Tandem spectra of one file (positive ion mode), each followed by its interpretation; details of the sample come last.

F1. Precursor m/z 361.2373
361.2366=29 [precursor] 283.2056=20 [C20H27O+ (C2H6O3 lost)] 201.1273=8 [C14H17O+ (C8H16O3 lost)] 191.1066=20 [C12H15O2+ (C10H18O2 lost)] 188.1152=16 187.1117=100 [C13H15O+ (C9H18O3 lost)] 173.0961=40 [C12H13O+ (C10H20O3 lost)] 165.0909=9 [C10H13O2+ (C12H20O2 lost)] 159.1169=14 159.0805=8 [C11H11O+] 151.1118=14 [C10H15O+] 147.1166=9 147.0804=29 145.1011=23 145.0648=17 [C10H9O+] 133.1011=15 131.0857=9 123.1170=14 121.1013=13 119.0858=14 [C9H11+] 109.1014=12 [C8H13+] 107.0858=17 [C8H11+] 105.0701=9 [C8H9+] 95.0859=16 [C7H11+] 93.0705=8 [C7H9+] 81.0704=15 [C6H9+] 74.0970=12 69.0705=11 [C5H9+]
Annotation: Ion C22H33O4+, likely [M+H]+ of C22H32O4; structure open. Eluted at 7.5 min.

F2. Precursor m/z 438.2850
403.2482=8 [C24H35O5+ (H2O + NH3 lost)] 285.2211=15 [C20H29O+ (C4H11NO5 lost)] 267.2106=22 225.1636=11 [C17H21+] 173.1325=9 161.1324=15 [C12H17+] 159.1169=11 149.0961=9 147.1168=21 147.0805=9 145.1011=7 137.1328=7 [C10H17+] 135.1168=8 133.1012=13 123.1170=11 121.1014=18 119.0857=17 [C9H11+] 109.1015=15 [C8H13+] 107.0858=13 [C8H11+] 105.0703=12 [C8H9+] 95.0860=24 [C7H11+] 93.0703=11 [C7H9+] 89.0602=24 81.0704=18 [C6H9+] 74.0970=100 71.0862=14 [C5H11+] 69.0705=10 [C5H9+] 57.0706=21 [C4H9+]
Annotation: Composition C24H40NO6+; not identified further. Class: Prenol lipids. Eluted at 7.5 min.

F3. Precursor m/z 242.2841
242.2841=100 [precursor] 199.1483=8 197.1327=4 189.1639=8 175.1480=11 173.1326=4 163.1482=5 161.1327=5 159.1166=4 149.1325=6 147.1168=5 147.0804=4 143.0856=5 135.1169=6 133.1013=6 130.1591=15 [C8H20N+ (C8H16 lost)] 123.1170=7 121.1014=10 119.0858=6 109.1015=10 107.0859=9 105.0702=4 95.0860=10 83.0861=5 [C6H11+ (C10H25N lost)] 81.0704=8 71.0861=52 [C5H11+ (C11H25N lost)] 69.0705=6 [C5H9+ (C11H27N lost)] 57.0706=41 [C4H9+ (C12H27N lost)]
Annotation: Composition C16H36N+; not identified further. Class: Organonitrogen compounds. Eluted at 7.5 min.

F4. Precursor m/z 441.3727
315.0838=41 201.1640=13 [C15H21+] 201.0913=17 [C13H13O2+] 189.1643=12 [C14H21+] 175.1484=13 [C13H19+] 173.1325=13 161.1324=17 [C12H17+] 159.1169=16 159.0807=15 [C11H11O+] 149.1326=12 [C11H17+] 147.1168=17 145.1012=14 135.1170=21 133.1013=24 123.1171=20 121.1014=29 119.0858=20 [C9H11+] 109.1015=42 [C8H13+] 107.0859=37 [C8H11+] 105.0702=14 [C8H9+] 99.0809=85 [C6H11O+] 95.0860=42 [C7H11+] 93.0704=19 [C7H9+] 83.0861=14 [C6H11+] 81.0705=100 [C6H9+] 74.0970=54 69.0705=31 [C5H9+] 67.0549=12 [C5H7+]
Annotation: Composition C30H49O2+; not identified further. Eluted at 7.5 min.

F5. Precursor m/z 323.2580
291.1015=3 192.1828=17 191.1794=100 [C14H23+ (C6H12O3 lost)] 159.1169=3 149.1325=7 [C11H17+ (C9H18O3 lost)] 145.1012=2 137.1327=2 137.0598=5 [C8H9O2+ (C12H26O lost)] 135.1169=13 133.1012=3 129.1026=2 127.0754=3 123.1169=3 121.1014=9 119.0858=3 109.1014=11 [C8H13+] 107.0859=7 [C8H11+] 105.0703=3 95.0860=15 [C7H11+] 93.0704=4 85.0654=3 83.0860=4 81.0705=6 [C6H9+] 71.0497=2 69.0705=4 67.0549=2 57.0706=2
Annotation: Ion C20H35O3+, likely [M+H]+ of C20H34O3; structure open. Eluted at 7.6 min.

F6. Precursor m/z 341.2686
285.2203=8 215.1065=5 192.1830=20 191.1794=100 [C14H23+ (C6H14O4 lost)] 187.1119=6 [C13H15O+ (C7H22O3 lost)] 184.1891=10 183.1856=9 175.0751=5 159.0804=9 [C11H11O+ (C9H26O3 lost)] 149.1328=7 [C11H17+ (C9H20O4 lost)] 147.0805=10 137.0589=52 136.0619=43 135.1170=11 133.1011=5 129.1470=6 128.1436=8 123.1169=16 121.1014=11 119.0859=5 [C9H11+] 109.1014=14 [C8H13+] 107.0858=9 [C8H11+] 105.0702=6 [C8H9+] 95.0859=21 [C7H11+] 83.0861=5 [C6H11+] 81.0704=9 [C6H9+] 74.0971=8 69.0706=6 [C5H9+]
Annotation: Ion C20H37O4+, likely [M+H]+ of C20H36O4; structure open. Eluted at 7.6 min.

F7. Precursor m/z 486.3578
409.3096=16 [C28H41O2+ (C2H7NO2 lost)] 391.2996=18 [C28H39O+ (C2H9NO3 lost)] 291.1014=17 279.2321=24 [C18H31O2+] 253.1948=15 [C19H25+] 159.1166=14 147.1167=21 147.0440=100 [C9H7O2+] 145.1013=18 137.0597=13 [C8H9O2+] 135.1169=21 133.1013=22 123.1170=17 121.1014=43 119.0858=21 [C9H11+] 119.0493=15 [C8H7O+] 109.1015=34 [C8H13+] 107.0858=37 [C8H11+] 105.0703=13 [C8H9+] 95.0859=49 [C7H11+] 93.0704=25 [C7H9+] 91.0547=13 [C7H7+] 83.0860=25 [C6H11+] 81.0704=41 [C6H9+] 74.0970=51 69.0705=53 [C5H9+] 67.0549=19 [C5H7+] 57.0706=16 [C4H9+]
Annotation: Composition C30H48NO4+; not identified further. Eluted at 7.6 min.

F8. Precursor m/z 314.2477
271.2052=30 [C19H27O+ (C2H5N lost)] 269.1896=20 [C19H25O+ (C2H7N lost)] 256.2138=22 255.2105=100 [C19H27+ (C2H5NO lost)] 253.1949=18 [C19H25+ (C2H7NO lost)] 215.1431=14 [C15H19O+ (C6H13N lost)] 211.1482=10 [C16H19+ (C5H13NO lost)] 199.1480=22 [C15H19+ (C6H13NO lost)] 197.1324=11 [C15H17+ (C6H15NO lost)] 187.1118=21 [C13H15O+ (C8H17N lost)] 185.1325=15 [C14H17+ (C7H15NO lost)] 175.1118=10 [C12H15O+ (C9H17N lost)] 173.1324=17 159.1168=19 149.0962=19 147.1168=16 147.0805=16 145.1013=15 133.1013=16 131.0856=13 123.1169=22 121.1013=13 109.1015=23 [C8H13+] 107.0858=14 [C8H11+] 95.0860=20 [C7H11+] 93.0703=11 [C7H9+] 81.0704=19 [C6H9+] 60.0451=12 [C2H6NO+]
Annotation: Composition C21H32NO+; not identified further. Eluted at 7.6 min.

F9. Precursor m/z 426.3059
315.0836=15 295.1697=9 159.1167=9 159.0804=9 [C11H11O+] 147.1168=8 147.1016=11 [C7H15O3+] 145.1013=9 145.0646=12 [C10H9O+] 133.1010=10 133.0861=11 131.0853=9 121.1013=14 119.0856=9 [C9H11+] 109.1014=13 [C8H13+] 107.0858=16 [C8H11+] 105.0701=9 [C8H9+] 103.0756=23 [C5H11O2+] 103.0393=100 [C4H7O3+] 95.0859=17 [C7H11+] 93.0704=12 [C7H9+] 89.0602=56 [C4H9O2+] 87.0445=18 [C4H7O2+] 81.0704=15 [C6H9+] 74.0970=46 71.0861=53 [C5H11+] 69.0705=15 [C5H9+] 59.0498=31 [C3H7O+] 57.0706=45 [C4H9+]
Annotation: Composition C20H44NO8+; not identified further. Eluted at 7.7 min.

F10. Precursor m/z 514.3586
354.1450=10 201.1855=5 [C12H25O2+] 164.0706=8 [C9H10NO2+] 157.1584=5 [C10H21O+] 147.0654=8 145.1009=5 135.1170=6 133.1013=7 133.0863=13 131.0705=5 [C6H11O3+] 121.1013=7 119.0857=6 [C9H11+] 109.1015=8 [C8H13+] 107.0859=9 [C8H11+] 104.0427=5 103.0756=13 [C5H11O2+] 103.0393=100 [C4H7O3+] 95.0860=9 [C7H11+] 93.0703=6 [C7H9+] 89.0602=61 [C4H9O2+] 87.0446=19 [C4H7O2+] 81.0704=8 [C6H9+] 74.0970=28 73.0654=10 [C4H9O+] 71.0861=54 [C5H11+] 69.0705=10 [C5H9+] 59.0498=19 [C3H7O+] 57.0706=40 [C4H9+]
Annotation: Composition C24H52NO10+; not identified further. Class: Carboxylic acids and derivatives. Eluted at 7.7 min.

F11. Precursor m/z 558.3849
173.1323=5 157.1587=5 [C10H21O+] 147.1169=5 147.0653=8 145.1012=5 133.0861=14 131.0706=5 [C6H11O3+] 121.1014=6 119.0857=5 [C9H11+] 117.0912=6 [C6H13O2+] 109.1015=7 [C8H13+] 107.0858=7 [C8H11+] 104.0428=5 103.0757=11 [C5H11O2+] 103.0393=100 [C4H7O3+] 95.0860=12 [C7H11+] 93.0703=6 [C7H9+] 89.0602=60 [C4H9O2+] 87.0445=18 [C4H7O2+] 81.0704=11 [C6H9+] 74.0970=30 73.0654=10 [C4H9O+] 72.0814=7 71.0861=53 [C5H11+] 69.0705=9 [C5H9+] 67.0549=5 [C5H7+] 59.0498=14 [C3H7O+] 57.0706=38 [C4H9+]
Annotation: Composition C26H56NO11+; not identified further. Eluted at 7.7 min.

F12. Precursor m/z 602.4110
227.1429=5 [C16H19O+] 185.0960=5 [C13H13O+] 177.1123=5 [C8H17O4+] 159.1169=6 157.1589=6 [C10H21O+] 147.1169=5 147.0652=8 133.1011=6 133.0860=15 131.0856=5 121.1013=7 119.0854=5 [C9H11+] 117.0911=6 [C6H13O2+] 109.1015=8 [C8H13+] 107.0859=8 [C8H11+] 103.0756=9 [C5H11O2+] 103.0393=100 [C4H7O3+] 95.0860=11 [C7H11+] 93.0704=7 [C7H9+] 89.0602=59 [C4H9O2+] 87.0445=19 [C4H7O2+] 81.0704=7 [C6H9+] 74.0970=29 73.0653=9 [C4H9O+] 71.0861=52 [C5H11+] 69.0704=9 [C5H9+] 59.0498=10 [C3H7O+] 57.0706=37 [C4H9+]
Annotation: Composition C28H60NO12+; not identified further. Eluted at 7.7 min.

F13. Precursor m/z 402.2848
315.1799=22 [C16H27O6+ (C5H13N lost)] 235.1695=20 211.1470=12 191.1428=23 [C13H19O+] 173.1323=13 165.0907=36 [C10H13O2+] 159.1166=13 147.1167=15 147.0802=24 145.1013=13 135.1168=13 133.1009=17 133.0858=46 123.1167=15 121.1012=18 121.0648=83 [C8H9O+] 119.0854=20 [C9H11+] 109.1014=26 [C8H13+] 107.0858=28 [C8H11+] 105.0700=13 [C8H9+] 95.0858=28 [C7H11+] 93.0703=27 [C7H9+] 89.0601=100 81.0704=29 [C6H9+] 74.0970=72 [C4H12N+] 71.0861=48 [C5H11+] 69.0705=14 [C5H9+] 57.0705=13 [C4H9+]
Annotation: Composition C21H40NO6+; not identified further. Eluted at 7.8 min.

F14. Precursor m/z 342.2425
284.2085=8 283.2051=28 [C20H27O+ (C2H5NO lost)] 266.1976=7 265.1946=29 [C20H25+ (C2H7NO2 lost)] 223.1478=9 [C17H19+ (C5H13NO2 lost)] 209.1324=24 [C16H17+ (C6H15NO2 lost)] 197.1328=6 [C15H17+ (C7H15NO2 lost)] 195.1168=18 [C15H15+ (C7H17NO2 lost)] 185.1325=13 [C14H17+ (C8H15NO2 lost)] 183.1168=27 [C14H15+ (C8H17NO2 lost)] 181.1013=10 [C14H13+ (C8H19NO2 lost)] 172.1200=11 171.1167=71 169.1011=14 [C13H13+ (C9H19NO2 lost)] 158.1045=13 157.1011=100 145.1012=8 143.0855=8 [C11H11+ (C11H21NO2 lost)] 137.0595=11 131.0856=6 129.0701=9 [C10H9+] 121.1013=6 109.1015=11 [C8H13+] 107.0858=6 [C8H11+] 95.0859=24 [C7H11+] 81.0704=14 74.0970=10 60.0450=6
Annotation: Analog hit: 7alpha-hydroxydehydroabietinol | CC(C)c1ccc2c(c1)C(O)CC1C(C)(CO)CCCC21C | [M+CH3CN+H]+ | delta -2.0157 | -H2. (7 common, 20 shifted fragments) So [M+CH3CN+H]+ of C20H28O2. Treat the relationship as a lead only. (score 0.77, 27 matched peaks). Eluted at 7.8 min.

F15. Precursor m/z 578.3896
235.1692=21 [C15H23O2+] 191.1429=23 [C13H19O+] 177.1118=7 [C8H17O4+] 173.1320=8 165.0909=14 [C10H13O2+] 159.1167=7 157.1008=8 149.0960=10 147.1169=7 147.0805=19 145.1008=8 135.1167=7 133.1009=9 133.0858=36 121.1013=12 121.0649=23 [C8H9O+] 119.0855=11 [C9H11+] 109.1014=12 [C8H13+] 107.0859=14 [C8H11+] 105.0703=8 [C8H9+] 95.0859=12 [C7H11+] 93.0703=13 [C7H9+] 89.0601=80 [C4H9O2+] 87.0446=13 [C4H7O2+] 81.0704=12 [C6H9+] 74.0970=100 71.0861=41 [C5H11+] 57.0706=10 [C4H9+]
Annotation: Composition C29H56NO10+; not identified further. Eluted at 7.8 min.

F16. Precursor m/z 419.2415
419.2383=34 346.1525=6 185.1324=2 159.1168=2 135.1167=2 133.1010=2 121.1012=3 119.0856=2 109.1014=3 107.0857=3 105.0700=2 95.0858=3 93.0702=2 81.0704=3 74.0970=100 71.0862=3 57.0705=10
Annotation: Unassigned. Eluted at 7.8 min.

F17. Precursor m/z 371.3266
269.2664=21 269.1907=7 268.2631=100 [C17H34NO+ (C4H9NO2 lost)] 267.1737=6 187.1114=4 171.1165=5 159.1168=5 149.0959=5 147.1170=4 147.0804=6 133.1011=6 131.0857=4 123.1166=5 121.1014=6 119.0857=6 109.1014=9 [C8H13+] 107.0858=8 105.0704=4 95.0859=12 [C7H11+] 93.0702=5 85.0650=4 83.0860=4 [C6H11+] 81.0704=10 [C6H9+] 74.0969=10 71.0861=7 [C5H11+] 69.0704=6 [C5H9+] 67.0548=5 [C5H7+] 57.0705=7 [C4H9+]
Annotation: Tentative: Myristamidopropyl betaine (C21H43N2O3, [M]+), CCCCCCCCCCCCCC(=O)NCCC[N+](C)(C)CC(=O)O, or a close isomer. The spectrum does not place double bonds or branches. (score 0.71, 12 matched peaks). Eluted at 7.8 min.

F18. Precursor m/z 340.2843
229.1954=13 [C17H25+ (C3H13NO3 lost)] 191.1795=13 [C14H23+ (C6H15NO3 lost)] 185.1326=15 [C14H17+ (C6H21NO3 lost)] 185.0960=10 175.0754=9 173.1327=12 171.1166=8 161.1325=10 [C12H17+ (C8H21NO3 lost)] 159.1166=10 157.1010=12 149.1324=8 [C11H17+ (C9H21NO3 lost)] 147.1169=11 143.0854=8 [C11H11+ (C9H27NO3 lost)] 137.0596=100 [C8H9O2+] 136.0618=37 135.1170=10 133.1012=10 121.1014=17 119.0856=13 [C9H11+] 109.1015=21 [C8H13+] 107.0858=21 [C8H11+] 105.0703=9 [C8H9+] 95.0859=32 [C7H11+] 93.0703=11 [C7H9+] 83.0860=12 [C6H11+] 81.0704=25 [C6H9+] 69.0705=14 [C5H9+] 67.0549=9 [C5H7+]
Annotation: Ion C20H38NO3+, likely [M+NH4]+ of C20H34O3; structure open. Eluted at 7.8 min.

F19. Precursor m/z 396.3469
298.1912=2 185.0961=3 132.0444=3 119.0857=21 [C9H11+] 106.0654=12 95.0860=2 75.1002=5 74.0970=100 57.0706=10 [C4H9+]
Annotation: Composition C24H46NO3+; not identified further. Eluted at 7.9 min.

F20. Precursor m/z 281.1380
263.1629=7 237.1635=9 223.1480=9 211.1116=7 198.1268=13 197.1321=9 195.1164=13 183.1167=9 [C14H15+ (CH6O5 lost)] 181.1010=15 [C14H13+ (CH8O5 lost)] 171.1169=9 157.1011=8 145.1012=13 135.0805=42 [C9H11O+ (C6H10O4 lost)] 131.0857=8 119.0854=9 [C9H11+ (C6H10O5 lost)] 109.1015=10 [C8H13+ (C7H8O5 lost)] 107.0857=37 [C8H11+ (C7H10O5 lost)] 95.0858=26 [C7H11+ (C8H10O5 lost)] 91.0546=100 [C7H7+ (C8H14O5 lost)] 85.0288=9 [C4H5O2+ (C11H16O3 lost)] 83.0497=11 [C5H7O+ (C10H14O4 lost)] 81.0704=15 [C6H9+] 69.0704=8 [C5H9+] 69.0340=25 [C4H5O+] 67.0548=7 [C5H7+] 61.0290=8 [C2H5O2+] 57.0341=12 [C3H5O+] 55.0549=7 [C4H7+]
Annotation: Composition C15H21O5+; not identified further. Eluted at 7.9 min.

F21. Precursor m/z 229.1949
229.1944=100 [precursor] 213.1638=13 [C16H21+ (CH4 lost)] 187.1482=19 [C14H19+ (C3H6 lost)] 185.1326=18 [C14H17+ (C3H8 lost)] 174.1380=11 173.1323=79 173.0964=19 171.1168=31 159.1169=64 159.0804=15 157.1010=14 147.1167=18 147.0805=22 145.1011=34 143.0853=14 [C11H11+ (C6H14 lost)] 133.1011=18 131.0854=30 121.1015=19 119.0856=24 [C9H11+ (C8H14 lost)] 109.1014=17 [C8H13+ (C9H12 lost)] 107.0857=18 [C8H11+ (C9H14 lost)] 105.0702=20 [C8H9+ (C9H16 lost)] 95.0859=23 [C7H11+ (C10H14 lost)] 93.0703=17 [C7H9+ (C10H16 lost)] 83.0860=11 [C6H11+ (C11H14 lost)] 81.0705=20 [C6H9+ (C11H16 lost)] 69.0704=24 [C5H9+ (C12H16 lost)] 58.0657=12
Annotation: Composition C17H25+; not identified further. Eluted at 7.9 min.

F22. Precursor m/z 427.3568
369.3152=28 [C26H41O+ (C3H6O lost)] 253.1941=27 201.1635=23 [C15H21+] 189.1636=27 [C14H21+] 187.1478=24 [C14H19+] 173.1322=25 163.1481=30 [C12H19+] 161.1324=43 [C12H17+] 159.1166=28 149.1324=34 [C11H17+] 147.1167=43 145.1012=27 137.1324=39 [C10H17+] 135.1167=52 133.1012=45 131.0856=25 123.1169=37 121.1012=54 119.0857=35 [C9H11+] 109.1014=63 [C8H13+] 107.0858=55 [C8H11+] 105.0701=34 [C8H9+] 95.0859=100 [C7H11+] 93.0703=34 [C7H9+] 83.0860=24 [C6H11+] 81.0704=78 [C6H9+] 74.0970=55 69.0705=37 [C5H9+]
Annotation: Composition C29H47O2+; not identified further. Eluted at 7.9 min.

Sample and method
Source given for the study: environmental samples
Mass spectrometer: Q Exactive HF
Preparation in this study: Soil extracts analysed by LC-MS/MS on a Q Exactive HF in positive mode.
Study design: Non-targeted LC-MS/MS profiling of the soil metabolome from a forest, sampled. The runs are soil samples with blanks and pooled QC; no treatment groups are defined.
Run details: method: positive mode LC-MS/MS, Q Exactive HF; material: forest soil; setting: forest
Title: Tuebingen Forest Soil Meta-Metabolome
Accession: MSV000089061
